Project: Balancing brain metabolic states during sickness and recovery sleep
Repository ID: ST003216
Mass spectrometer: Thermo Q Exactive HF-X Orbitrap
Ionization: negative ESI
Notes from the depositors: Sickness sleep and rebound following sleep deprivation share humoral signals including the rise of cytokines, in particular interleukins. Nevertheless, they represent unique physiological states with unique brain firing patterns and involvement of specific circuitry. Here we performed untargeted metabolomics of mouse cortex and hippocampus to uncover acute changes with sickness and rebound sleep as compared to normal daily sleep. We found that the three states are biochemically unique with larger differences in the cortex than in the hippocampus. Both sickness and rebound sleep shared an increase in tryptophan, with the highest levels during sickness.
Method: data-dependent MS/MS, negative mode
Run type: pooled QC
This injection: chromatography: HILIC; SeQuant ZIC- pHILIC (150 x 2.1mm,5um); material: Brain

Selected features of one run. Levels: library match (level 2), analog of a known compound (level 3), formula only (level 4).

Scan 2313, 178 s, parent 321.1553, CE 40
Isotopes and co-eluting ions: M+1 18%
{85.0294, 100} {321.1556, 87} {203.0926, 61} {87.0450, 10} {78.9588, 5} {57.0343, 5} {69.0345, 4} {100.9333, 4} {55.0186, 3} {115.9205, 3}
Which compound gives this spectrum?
Tentative composition C14H25O8-. (p = 0.80).
Peak formulas, by exact mass: m/z 321.1556 C14H25O8- precursor | m/z 203.0926 C9H15O5- | m/z 87.0450 C4H7O2- | m/z 85.0294 C4H5O2- | m/z 57.0343 C3H5O-

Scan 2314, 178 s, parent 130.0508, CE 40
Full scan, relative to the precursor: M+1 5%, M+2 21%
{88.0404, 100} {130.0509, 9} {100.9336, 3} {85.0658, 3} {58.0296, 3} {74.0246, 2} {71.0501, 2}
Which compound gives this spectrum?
Composition C5H8NO3-; not identified further. (p = 1.00).
Peak formulas, by exact mass: m/z 130.0509 C5H8NO3- precursor | m/z 88.0404 C3H6NO2- loss of C2H2O

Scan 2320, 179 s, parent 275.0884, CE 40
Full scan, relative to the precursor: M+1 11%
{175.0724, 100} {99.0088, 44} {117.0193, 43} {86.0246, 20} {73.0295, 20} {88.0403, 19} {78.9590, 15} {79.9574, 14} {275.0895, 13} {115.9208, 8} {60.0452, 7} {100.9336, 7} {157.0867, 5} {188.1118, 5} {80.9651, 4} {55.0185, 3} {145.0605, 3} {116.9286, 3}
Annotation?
Composition C10H15N2O7-; not identified further. Class: Carboxylic acids and derivatives. (p = 0.97).
Peak formulas, by exact mass: m/z 275.0895 C10H15N2O7- precursor | m/z 175.0724 C6H11N2O4- | m/z 157.0867 C8H13O3- | m/z 117.0193 C4H5O4- | m/z 99.0088 C4H3O3- | m/z 88.0403 C3H6NO2- | m/z 86.0246 C3H4NO2- | m/z 73.0295 C3H5O2- | m/z 60.0452 C2H6NO-

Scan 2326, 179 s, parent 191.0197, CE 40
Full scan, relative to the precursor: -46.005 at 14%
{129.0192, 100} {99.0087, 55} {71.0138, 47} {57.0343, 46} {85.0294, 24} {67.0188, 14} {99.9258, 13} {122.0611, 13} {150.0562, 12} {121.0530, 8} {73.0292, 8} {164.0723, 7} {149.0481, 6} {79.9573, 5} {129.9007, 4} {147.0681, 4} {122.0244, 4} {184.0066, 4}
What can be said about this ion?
Composition C6H7O7-; not identified further. (p = 1.00).
Peak formulas, by exact mass: m/z 129.0192 C5H5O4- loss of CH2O3 | m/z 99.0087 C4H3O3- loss of C2H4O4 | m/z 85.0294 C4H5O2- | m/z 73.0292 C3H5O2- | m/z 71.0138 C3H3O2- | m/z 67.0188 C4H3O- | m/z 57.0343 C3H5O-

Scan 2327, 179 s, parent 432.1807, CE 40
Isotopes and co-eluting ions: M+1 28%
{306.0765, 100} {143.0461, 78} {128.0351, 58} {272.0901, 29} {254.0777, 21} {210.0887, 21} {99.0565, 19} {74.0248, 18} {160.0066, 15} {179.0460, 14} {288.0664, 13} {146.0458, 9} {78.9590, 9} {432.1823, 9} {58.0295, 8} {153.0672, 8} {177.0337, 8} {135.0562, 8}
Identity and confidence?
C18H30N3O7S-; most likely C18H31N3O7S as [M-H]-. No structure assigned. Class: Carboxylic acids and derivatives. (p = 0.95).
Possible structures for C18H31N3O7S [M-H]- (probability): 11% CCCCCC(CC=O)SCC(NC(=O)CCC(N)C(=O)O)C(=O)NCC(=O)O | 11% CCCCCC(=O)CCSCC(NC(=O)CCC(N)C(=O)O)C(=O)NCC(=O)O (in silico) | 78% something else
Peak formulas, by exact mass: m/z 432.1823 C18H30N3O7S- precursor | m/z 306.0765 C10H16N3O6S- | m/z 288.0664 C10H14N3O5S- | m/z 272.0901 C12H16O7-• | m/z 254.0777 C10H12N3O5- | m/z 210.0887 C9H12N3O3- | m/z 179.0460 C8H7N2O3- | m/z 160.0066 C5H6NO3S- | m/z 153.0672 C7H9N2O2- | m/z 146.0458 C5H8NO4- | m/z 143.0461 C5H7N2O3- | m/z 135.0562 C7H7N2O- | m/z 128.0351 C5H6NO3- | m/z 99.0565 C4H7N2O- | m/z 74.0248 C2H4NO2- | m/z 58.0295 C2H4NO-

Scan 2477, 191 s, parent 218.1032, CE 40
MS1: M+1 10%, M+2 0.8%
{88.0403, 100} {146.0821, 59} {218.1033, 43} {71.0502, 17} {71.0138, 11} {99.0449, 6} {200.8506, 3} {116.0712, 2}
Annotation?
Level 2: pantothenic acid | C9H17NO5 | [M-H]- | CC(C)(CO)C(O)C(=O)NCCC(=O)O.
Peak formulas, by exact mass: m/z 218.1033 C9H16NO5- precursor | m/z 146.0821 C6H12NO3- (*NC(=O)C(O)C(C)(C)CO) | m/z 116.0712 C5H10NO2- | m/z 99.0449 C5H7O2- | m/z 88.0403 C3H6NO2- | m/z 71.0502 C4H7O- (*C(C)(C)CO) | m/z 71.0138 C3H3O2-

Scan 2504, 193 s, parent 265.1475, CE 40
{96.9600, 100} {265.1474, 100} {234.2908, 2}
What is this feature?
C12H25O4S-; most likely C12H26O4S as [M-H]-. No structure assigned. Class: Organic sulfuric acids and derivatives. (p = 0.93).
Possible structures for C12H26O4S [M-H]- (probability): 30% Dodecyl sulfate, CCCCCCCCCCCCOS(=O)(=O)O | 4% dodecan-5-yl hydrogen sulfate, CCCCCCCC(CCCC)OS(=O)(=O)O | 3% 2-butyloctyl hydrogen sulfate, CCCCCCC(CCCC)COS(=O)(=O)O | 3% dodecan-4-yl hydrogen sulfate, CCCCCCCCC(CCC)OS(=O)(=O)O | 60% something else
Peak formulas, by exact mass: m/z 265.1474 C12H25O4S- precursor | m/z 96.9600 HO4S-

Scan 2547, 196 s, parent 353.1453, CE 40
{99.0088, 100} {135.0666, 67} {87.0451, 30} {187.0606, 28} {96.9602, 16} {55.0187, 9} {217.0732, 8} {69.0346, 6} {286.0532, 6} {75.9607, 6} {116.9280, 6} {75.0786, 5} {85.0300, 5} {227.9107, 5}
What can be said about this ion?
Composition C14H25O10-; not identified further. (p = 0.96).
Peak formulas, by exact mass: m/z 187.0606 C8H11O5- | m/z 135.0666 C5H11O4- | m/z 99.0088 C4H3O3- | m/z 87.0451 C4H7O2- | m/z 85.0300 C4H5O2- | m/z 69.0346 C4H5O- | m/z 55.0187 C3H3O-

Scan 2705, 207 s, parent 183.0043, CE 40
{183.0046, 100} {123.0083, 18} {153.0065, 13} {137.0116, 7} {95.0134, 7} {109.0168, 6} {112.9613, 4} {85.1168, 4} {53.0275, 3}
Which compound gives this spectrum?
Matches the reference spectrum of 2,4-Dinitrophenol. Formula C6H4N2O5, ion [M-H]-, structure O=[N+]([O-])c1ccc(O)c([N+](=O)[O-])c1.
Peak formulas, by exact mass: m/z 183.0046 C6H3N2O5- precursor | m/z 109.0168 C5H3NO2-• | m/z 95.0134 C5H3O2- loss of CN2O3

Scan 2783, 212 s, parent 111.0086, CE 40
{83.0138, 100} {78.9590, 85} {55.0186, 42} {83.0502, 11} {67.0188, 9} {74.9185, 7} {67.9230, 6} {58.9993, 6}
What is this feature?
C5H3O3-; most likely C5H4O3 as [M-H]-. No structure assigned. (p = 0.98).
Possible structures for C5H4O3 [M-H]- (probability): 30% 3-hydroxy-2H-pyran-2-one, O=c1occcc1O | 11% 5-hydroxyfuran-2-carbaldehyde, O=Cc1ccc(O)o1 | 6% 3-hydroxyfuran-2-carbaldehyde, O=Cc1occc1O | 5% 5-hydroxypyran-2-one, O=c1ccc(O)co1 | 3% 5-hydroxycyclopent-3-ene-1,2-dione, O=C1C=CC(O)C1=O (in silico) | 45% something else
Peak formulas, by exact mass: m/z 83.0138 C4H3O2- loss of CO | m/z 67.0188 C4H3O- loss of CO2 | m/z 55.0186 C3H3O- loss of C2O2

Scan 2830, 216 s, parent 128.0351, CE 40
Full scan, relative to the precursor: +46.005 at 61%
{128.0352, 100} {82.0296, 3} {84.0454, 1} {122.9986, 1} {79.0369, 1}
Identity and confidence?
Composition C5H6NO3-; not identified further. (p = 1.00).
Peak formulas, by exact mass: m/z 128.0352 C5H6NO3- precursor | m/z 84.0454 C4H6NO- loss of CO2 | m/z 82.0296 C4H4NO- loss of CH2O2

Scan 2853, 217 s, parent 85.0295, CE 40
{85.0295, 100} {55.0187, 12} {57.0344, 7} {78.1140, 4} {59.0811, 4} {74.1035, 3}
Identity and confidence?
C4H5O2-; most likely C4H6O2 as [M-H]-. No structure assigned. (p = 0.97).
Possible structures for C4H6O2 [M-H]- (probability): 18% Cyclopropane carboxylic acid, O=C(O)C1CC1 | 9% 3-methyl-2H-oxet-4-ol, CC1=C(O)OC1 | 5% Penitricin, O=C1CC1CO | 68% something else
Peak formulas, by exact mass: m/z 85.0295 C4H5O2- precursor | m/z 57.0344 C3H5O- loss of CO | m/z 55.0187 C3H3O- loss of CH2O

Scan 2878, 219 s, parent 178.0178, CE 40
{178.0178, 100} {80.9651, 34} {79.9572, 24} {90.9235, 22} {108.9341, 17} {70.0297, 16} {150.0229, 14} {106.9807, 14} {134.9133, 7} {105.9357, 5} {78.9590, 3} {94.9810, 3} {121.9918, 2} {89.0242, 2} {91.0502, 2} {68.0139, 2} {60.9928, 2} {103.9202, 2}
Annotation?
C5H8NO4S-; most likely C5H9NO4S as [M-H]-. No structure assigned. (p = 0.93).
Possible structures for C5H9NO4S [M-H]- (probability): 16% O=CC=CNCCS(=O)(=O)O (in silico) | 6% 2-(prop-2-enoylamino)ethanesulfonic acid, C=CC(=O)NCCS(=O)(=O)O | 4% C=CN(C=O)CCS(=O)(=O)O (in silico) | 74% something else
Peak formulas, by exact mass: m/z 178.0178 C5H8NO4S- precursor | m/z 150.0229 C4H8NO3S- loss of CO | m/z 121.9918 C2H4NO3S- loss of C3H4O | m/z 106.9807 C2H3O3S- loss of C3H5NO | m/z 94.9810 CH3O3S- loss of C4H5NO | m/z 89.0242 C3H5O3- loss of C2H3NOS | m/z 80.9651 HO3S- loss of C5H7NO | m/z 70.0297 C3H4NO- | m/z 68.0139 C3H2NO- | m/z 60.9928 CHO3-

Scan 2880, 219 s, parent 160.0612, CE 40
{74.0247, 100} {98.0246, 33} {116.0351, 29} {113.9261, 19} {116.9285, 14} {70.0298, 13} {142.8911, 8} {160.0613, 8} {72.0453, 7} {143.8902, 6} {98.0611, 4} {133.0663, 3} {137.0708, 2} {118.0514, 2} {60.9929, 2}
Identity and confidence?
Level 3: C6H11NO4 | [M-H]- | CC(O)=NC(C(=O)O)C(C)O or isomer.
Peak formulas, by exact mass: m/z 160.0613 C6H10NO4- precursor | m/z 118.0514 C4H8NO3- loss of C2H2O | m/z 116.0351 C4H6NO3- loss of C2H4O | m/z 98.0246 C4H4NO2- loss of C2H6O2 | m/z 74.0247 C2H4NO2- loss of C4H6O2 | m/z 72.0453 C3H6NO- loss of C3H4O3 | m/z 70.0298 C3H4NO- loss of C3H6O3

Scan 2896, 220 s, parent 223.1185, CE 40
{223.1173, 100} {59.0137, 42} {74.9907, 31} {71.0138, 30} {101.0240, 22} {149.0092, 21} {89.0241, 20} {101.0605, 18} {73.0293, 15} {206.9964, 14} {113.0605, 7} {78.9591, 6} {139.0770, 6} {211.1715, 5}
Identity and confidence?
Composition C9H19O6-; not identified further. (p = 0.99).
Peak formulas, by exact mass: m/z 223.1173 C9H19O6- precursor | m/z 139.0770 C8H11O2- loss of CH8O4 | m/z 113.0605 C6H9O2- | m/z 101.0605 C5H9O2- | m/z 101.0240 C4H5O3- | m/z 89.0241 C3H5O3- | m/z 73.0293 C3H5O2- | m/z 71.0138 C3H3O2- | m/z 59.0137 C2H3O2-

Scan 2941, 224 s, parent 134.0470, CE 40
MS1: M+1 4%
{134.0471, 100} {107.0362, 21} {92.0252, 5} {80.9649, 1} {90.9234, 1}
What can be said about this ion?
Composition C5H4N5-; not identified further. (p = 1.00).
Peak formulas, by exact mass: m/z 134.0471 C5H4N5- precursor | m/z 107.0362 C4H3N4- loss of HCN | m/z 92.0252 C4H2N3- loss of CH2N2

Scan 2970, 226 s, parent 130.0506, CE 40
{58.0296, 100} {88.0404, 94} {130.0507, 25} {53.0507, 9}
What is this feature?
Composition C5H8NO3-; not identified further. (p = 0.95).
Peak formulas, by exact mass: m/z 130.0507 C5H8NO3- precursor | m/z 88.0404 C3H6NO2- loss of C2H2O | m/z 58.0296 C2H4NO- loss of C3H4O2

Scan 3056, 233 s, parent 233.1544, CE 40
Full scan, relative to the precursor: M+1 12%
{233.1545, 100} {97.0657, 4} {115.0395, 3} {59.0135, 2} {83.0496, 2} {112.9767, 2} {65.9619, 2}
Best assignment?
Composition C15H21O2-; not identified further. (p = 0.97).
Peak formulas, by exact mass: m/z 233.1545 C15H21O2- precursor | m/z 97.0657 C6H9O- | m/z 83.0496 C5H7O- | m/z 59.0135 C2H3O2-

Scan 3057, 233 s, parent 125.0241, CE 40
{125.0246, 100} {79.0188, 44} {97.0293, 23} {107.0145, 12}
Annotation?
Composition C6H5O3-; not identified further. (p = 1.00).
Peak formulas, by exact mass: m/z 125.0246 C6H5O3- precursor | m/z 97.0293 C5H5O2- loss of CO | m/z 79.0188 C5H3O- loss of CH2O2

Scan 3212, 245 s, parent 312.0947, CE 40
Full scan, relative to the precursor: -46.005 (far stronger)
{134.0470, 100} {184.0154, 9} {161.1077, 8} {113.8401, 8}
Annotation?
Composition C11H14N5O6-; not identified further. (p = 0.98).
Peak formulas, by exact mass: m/z 161.1077 C10H13N2- | m/z 134.0470 C5H4N5-

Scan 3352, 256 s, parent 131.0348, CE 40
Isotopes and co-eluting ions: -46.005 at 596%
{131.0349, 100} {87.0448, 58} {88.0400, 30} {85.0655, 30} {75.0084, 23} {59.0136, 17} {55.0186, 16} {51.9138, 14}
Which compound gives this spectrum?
Composition C5H7O4-; not identified further. (p = 1.00).
Peak formulas, by exact mass: m/z 131.0349 C5H7O4- precursor | m/z 87.0448 C4H7O2- loss of CO2 | m/z 75.0084 C2H3O3- loss of C3H4O | m/z 59.0136 C2H3O2- loss of C3H4O2 | m/z 55.0186 C3H3O- loss of C2H4O3

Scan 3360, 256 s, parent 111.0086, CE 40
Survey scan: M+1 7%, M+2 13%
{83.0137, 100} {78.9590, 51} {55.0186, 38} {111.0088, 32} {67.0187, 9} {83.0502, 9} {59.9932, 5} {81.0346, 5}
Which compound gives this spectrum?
C5H3O3-; most likely C5H4O3 as [M-H]-. No structure assigned. (p = 0.99).
Possible structures for C5H4O3 [M-H]- (probability): 30% 3-hydroxy-2H-pyran-2-one, O=c1occcc1O | 11% 5-hydroxyfuran-2-carbaldehyde, O=Cc1ccc(O)o1 | 6% 3-hydroxyfuran-2-carbaldehyde, O=Cc1occc1O | 5% 5-hydroxypyran-2-one, O=c1ccc(O)co1 | 3% 5-hydroxycyclopent-3-ene-1,2-dione, O=C1C=CC(O)C1=O (in silico) | 45% something else
Peak formulas, by exact mass: m/z 111.0088 C5H3O3- precursor | m/z 83.0137 C4H3O2- loss of CO | m/z 67.0187 C4H3O- loss of CO2 | m/z 55.0186 C3H3O- loss of C2O2

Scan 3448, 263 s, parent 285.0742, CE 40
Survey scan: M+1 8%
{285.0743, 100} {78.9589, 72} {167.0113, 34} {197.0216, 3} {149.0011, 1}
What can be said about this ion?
Tentative composition C9H18O8P-. (p = 0.89).
Peak formulas, by exact mass: m/z 285.0743 C9H18O8P- precursor | m/z 167.0113 C4H8O5P- | m/z 78.9589 O3P-

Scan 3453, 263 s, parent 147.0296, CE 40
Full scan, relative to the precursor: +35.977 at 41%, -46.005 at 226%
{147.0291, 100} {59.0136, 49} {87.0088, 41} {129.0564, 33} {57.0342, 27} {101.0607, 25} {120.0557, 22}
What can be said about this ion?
Composition C5H7O5-; not identified further. (p = 0.99).
Peak formulas, by exact mass: m/z 147.0291 C5H7O5- precursor | m/z 87.0088 C3H3O3- loss of C2H4O2 | m/z 59.0136 C2H3O2- loss of C3H4O3 | m/z 57.0342 C3H5O- loss of C2H2O4

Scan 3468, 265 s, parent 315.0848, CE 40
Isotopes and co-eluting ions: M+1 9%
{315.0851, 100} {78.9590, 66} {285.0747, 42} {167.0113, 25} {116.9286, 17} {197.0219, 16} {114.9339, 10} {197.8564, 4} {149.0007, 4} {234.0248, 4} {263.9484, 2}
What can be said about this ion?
Tentative composition C10H20O9P-. (p = 0.87).
Peak formulas, by exact mass: m/z 315.0851 C10H20O9P- precursor | m/z 285.0747 C9H18O8P- loss of CH2O | m/z 197.0219 C5H10O6P- | m/z 167.0113 C4H8O5P- | m/z 149.0007 C4H6O4P- | m/z 78.9590 O3P-

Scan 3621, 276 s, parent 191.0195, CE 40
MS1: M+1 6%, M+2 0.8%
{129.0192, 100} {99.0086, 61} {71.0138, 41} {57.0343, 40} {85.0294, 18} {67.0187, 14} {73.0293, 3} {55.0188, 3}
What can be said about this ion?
Composition C6H7O7-; not identified further. (p = 0.98).
Possible structures for C6H8O7 [M-H]- (probability): 43% Citric acid, O=C(O)CC(O)(CC(=O)O)C(=O)O | 6% Isocitric acid, O=C(O)CC(C(=O)O)C(O)C(=O)O | 6% Glucaro-1,4-lactone, O=C1OC(C(O)C(=O)O)C(O)C1O | 45% something else
Peak formulas, by exact mass: m/z 129.0192 C5H5O4- loss of CH2O3 | m/z 99.0086 C4H3O3- loss of C2H4O4 | m/z 85.0294 C4H5O2- | m/z 71.0138 C3H3O2- | m/z 67.0187 C4H3O- | m/z 57.0343 C3H5O-

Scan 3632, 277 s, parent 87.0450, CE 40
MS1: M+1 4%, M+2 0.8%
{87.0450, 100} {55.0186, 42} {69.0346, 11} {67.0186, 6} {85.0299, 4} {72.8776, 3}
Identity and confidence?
Composition C4H7O2-; not identified further. (p = 1.00).
Peak formulas, by exact mass: m/z 87.0450 C4H7O2- precursor | m/z 69.0346 C4H5O- loss of H2O | m/z 55.0186 C3H3O- loss of CH4O

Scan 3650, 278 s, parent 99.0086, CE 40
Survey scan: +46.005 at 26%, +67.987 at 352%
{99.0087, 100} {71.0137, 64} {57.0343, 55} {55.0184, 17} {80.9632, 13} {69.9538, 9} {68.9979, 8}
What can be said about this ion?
C4H3O3-; most likely C4H4O3 as [M-H]-. No structure assigned. (p = 0.93).
Peak formulas, by exact mass: m/z 99.0087 C4H3O3- precursor | m/z 71.0137 C3H3O2- loss of CO | m/z 68.9979 C3HO2- loss of CH2O | m/z 55.0184 C3H3O- loss of CO2

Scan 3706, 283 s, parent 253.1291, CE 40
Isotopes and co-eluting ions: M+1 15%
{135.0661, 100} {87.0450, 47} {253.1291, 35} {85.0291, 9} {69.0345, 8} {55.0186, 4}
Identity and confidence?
Composition C10H21O7-; not identified further. (p = 0.99).
Peak formulas, by exact mass: m/z 253.1291 C10H21O7- precursor | m/z 135.0661 C5H11O4- | m/z 87.0450 C4H7O2- | m/z 85.0291 C4H5O2- | m/z 69.0345 C4H5O-
